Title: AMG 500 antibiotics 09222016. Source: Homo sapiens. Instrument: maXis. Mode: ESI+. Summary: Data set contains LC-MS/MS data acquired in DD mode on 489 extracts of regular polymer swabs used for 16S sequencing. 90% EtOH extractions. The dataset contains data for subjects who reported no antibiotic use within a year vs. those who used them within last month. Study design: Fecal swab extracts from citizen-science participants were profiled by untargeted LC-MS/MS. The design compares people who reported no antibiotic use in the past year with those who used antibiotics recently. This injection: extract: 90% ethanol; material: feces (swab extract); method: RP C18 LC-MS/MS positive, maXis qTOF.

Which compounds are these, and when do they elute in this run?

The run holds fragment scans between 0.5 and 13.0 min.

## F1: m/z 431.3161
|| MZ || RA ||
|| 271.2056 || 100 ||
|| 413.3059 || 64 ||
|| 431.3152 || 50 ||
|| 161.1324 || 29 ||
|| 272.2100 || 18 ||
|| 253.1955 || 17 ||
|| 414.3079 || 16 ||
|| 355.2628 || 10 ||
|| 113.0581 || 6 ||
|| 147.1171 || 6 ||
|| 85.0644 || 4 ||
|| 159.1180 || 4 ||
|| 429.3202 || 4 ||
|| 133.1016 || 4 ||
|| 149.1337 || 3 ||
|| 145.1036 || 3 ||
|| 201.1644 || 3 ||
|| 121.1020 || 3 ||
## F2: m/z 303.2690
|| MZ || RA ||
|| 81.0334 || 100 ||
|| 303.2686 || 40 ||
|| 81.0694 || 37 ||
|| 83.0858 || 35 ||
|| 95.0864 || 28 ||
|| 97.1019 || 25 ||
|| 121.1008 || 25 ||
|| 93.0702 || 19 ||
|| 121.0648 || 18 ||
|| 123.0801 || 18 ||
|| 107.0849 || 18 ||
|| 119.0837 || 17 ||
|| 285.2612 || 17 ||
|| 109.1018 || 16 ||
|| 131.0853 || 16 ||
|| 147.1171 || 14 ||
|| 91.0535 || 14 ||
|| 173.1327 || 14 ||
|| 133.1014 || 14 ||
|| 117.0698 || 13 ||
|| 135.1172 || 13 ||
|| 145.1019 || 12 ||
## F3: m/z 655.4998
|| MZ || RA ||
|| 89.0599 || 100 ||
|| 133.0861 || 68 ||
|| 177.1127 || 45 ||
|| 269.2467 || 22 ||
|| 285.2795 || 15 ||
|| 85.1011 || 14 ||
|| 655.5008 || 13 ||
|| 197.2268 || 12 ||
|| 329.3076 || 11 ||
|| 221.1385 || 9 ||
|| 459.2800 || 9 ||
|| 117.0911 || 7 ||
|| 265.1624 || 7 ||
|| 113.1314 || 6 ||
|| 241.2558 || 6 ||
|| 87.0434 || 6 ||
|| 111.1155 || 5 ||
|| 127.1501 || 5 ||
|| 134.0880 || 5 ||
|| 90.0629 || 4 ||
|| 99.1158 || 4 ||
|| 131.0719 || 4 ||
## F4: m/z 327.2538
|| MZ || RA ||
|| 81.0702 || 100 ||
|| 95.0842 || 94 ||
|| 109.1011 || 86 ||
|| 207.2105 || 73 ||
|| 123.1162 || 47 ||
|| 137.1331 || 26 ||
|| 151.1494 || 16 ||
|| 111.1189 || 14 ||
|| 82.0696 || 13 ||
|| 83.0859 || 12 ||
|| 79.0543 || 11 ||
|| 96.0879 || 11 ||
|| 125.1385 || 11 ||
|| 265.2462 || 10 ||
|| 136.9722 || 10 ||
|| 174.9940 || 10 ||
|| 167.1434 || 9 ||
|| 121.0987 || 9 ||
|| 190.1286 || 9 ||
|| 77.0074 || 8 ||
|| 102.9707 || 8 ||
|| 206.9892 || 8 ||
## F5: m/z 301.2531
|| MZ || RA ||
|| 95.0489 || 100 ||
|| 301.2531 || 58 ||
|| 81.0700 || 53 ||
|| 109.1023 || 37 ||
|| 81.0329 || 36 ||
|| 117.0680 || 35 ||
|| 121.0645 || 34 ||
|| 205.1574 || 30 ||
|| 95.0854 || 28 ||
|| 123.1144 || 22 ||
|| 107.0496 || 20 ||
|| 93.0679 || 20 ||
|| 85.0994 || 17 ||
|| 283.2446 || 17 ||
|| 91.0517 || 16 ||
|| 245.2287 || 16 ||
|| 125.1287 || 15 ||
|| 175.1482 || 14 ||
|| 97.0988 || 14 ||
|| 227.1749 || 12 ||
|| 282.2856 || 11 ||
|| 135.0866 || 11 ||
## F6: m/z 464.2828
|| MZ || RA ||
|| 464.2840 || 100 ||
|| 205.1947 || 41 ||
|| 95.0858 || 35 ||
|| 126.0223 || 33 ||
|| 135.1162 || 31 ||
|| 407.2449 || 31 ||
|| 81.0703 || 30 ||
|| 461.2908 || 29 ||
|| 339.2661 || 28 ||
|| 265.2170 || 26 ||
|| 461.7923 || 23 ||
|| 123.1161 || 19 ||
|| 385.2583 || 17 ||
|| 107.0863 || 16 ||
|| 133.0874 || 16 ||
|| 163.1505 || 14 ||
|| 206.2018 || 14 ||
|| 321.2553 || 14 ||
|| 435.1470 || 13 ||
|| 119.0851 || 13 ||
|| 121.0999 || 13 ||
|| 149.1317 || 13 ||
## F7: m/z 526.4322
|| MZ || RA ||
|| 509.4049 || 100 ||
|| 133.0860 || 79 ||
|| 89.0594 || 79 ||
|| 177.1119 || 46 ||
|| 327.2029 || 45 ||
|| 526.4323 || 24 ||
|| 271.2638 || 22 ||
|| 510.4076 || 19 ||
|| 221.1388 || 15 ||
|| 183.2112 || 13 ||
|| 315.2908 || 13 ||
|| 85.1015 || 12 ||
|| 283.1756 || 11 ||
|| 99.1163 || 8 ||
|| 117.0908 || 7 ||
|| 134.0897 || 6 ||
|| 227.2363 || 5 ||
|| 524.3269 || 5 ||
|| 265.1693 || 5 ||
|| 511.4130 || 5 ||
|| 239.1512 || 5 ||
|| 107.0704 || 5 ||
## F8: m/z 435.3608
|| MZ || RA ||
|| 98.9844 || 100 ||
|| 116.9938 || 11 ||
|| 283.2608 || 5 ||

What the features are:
F1 (431.3161): The ion is C27H43O4+. Elutes at 5.5 min.
F2 (303.2690): The ion is C21H35O+. Elutes at 6.6 min.
Ranked candidates for C21H34O [M+H]+: 2-[(8Z,11Z)-heptadeca-8,11-dienyl]furan, CCCCCC=CCC=CCCCCCCCc1ccco1 0.11; something else 0.89
F3 (655.4998): C34H71O11+; most likely C34H70O11 as [M+H]+. No structure assigned. Class: Organooxygen compounds. Estimated probability 0.95. Elutes at 6.5 min.
Ranked candidates for C34H70O11 [M+H]+: CCCCCCCCCCCCCCOCCOCCOCCOCCOCCOCCOCCOCCOCCOCCO 0.47; something else 0.53
F4 (327.2538): The ion is C19H35O4+. Elutes at 6.0 min.
F5 (301.2531): The ion is C21H33O+. Estimated probability 0.98. Elutes at 6.3 min.
Ranked candidates for C21H32O [M+H]+: Allylestrenol, C=CCC1(O)CCC2C3CCC4=CCCCC4C3CCC21C 0.47; 2-[(1E,8Z,11Z)-heptadeca-1,8,11-trienyl]furan, CCCCCC=CCC=CCCCCCC=Cc1ccco1 0.06; something else 0.47
F6 (464.2828): The ion is C26H42NO4S+. Elutes at 5.2 min.
F7 (526.4322): C27H60NO8+; most likely C27H56O8 as [M+NH4]+. No structure assigned. Estimated probability 0.91. Elutes at 6.2 min.
Ranked candidates for C27H56O8 [M+NH4]+: CCCCCCCCCCCCCOCCOCCOCCOCCOCCOCCOCCO 0.23; CC(C)CCCCCCCCCCOCCOCCOCCOCCOCCOCCOCCO 0.16; something else 0.61
F8 (435.3608): C24H52O4P+; most likely C24H51O4P as [M+H]+. No structure assigned. Estimated probability 0.92. Elutes at 7.1 min.
Ranked candidates for C24H51O4P [M+H]+: Tris(2-ethylhexyl)phosphate, CCCCC(CC)COP(=O)(OCC(CC)CCCC)OCC(CC)CCCC 0.30; dodecyl dihexyl phosphate, CCCCCCCCCCCCOP(=O)(OCCCCCC)OCCCCCC 0.05; something else 0.65
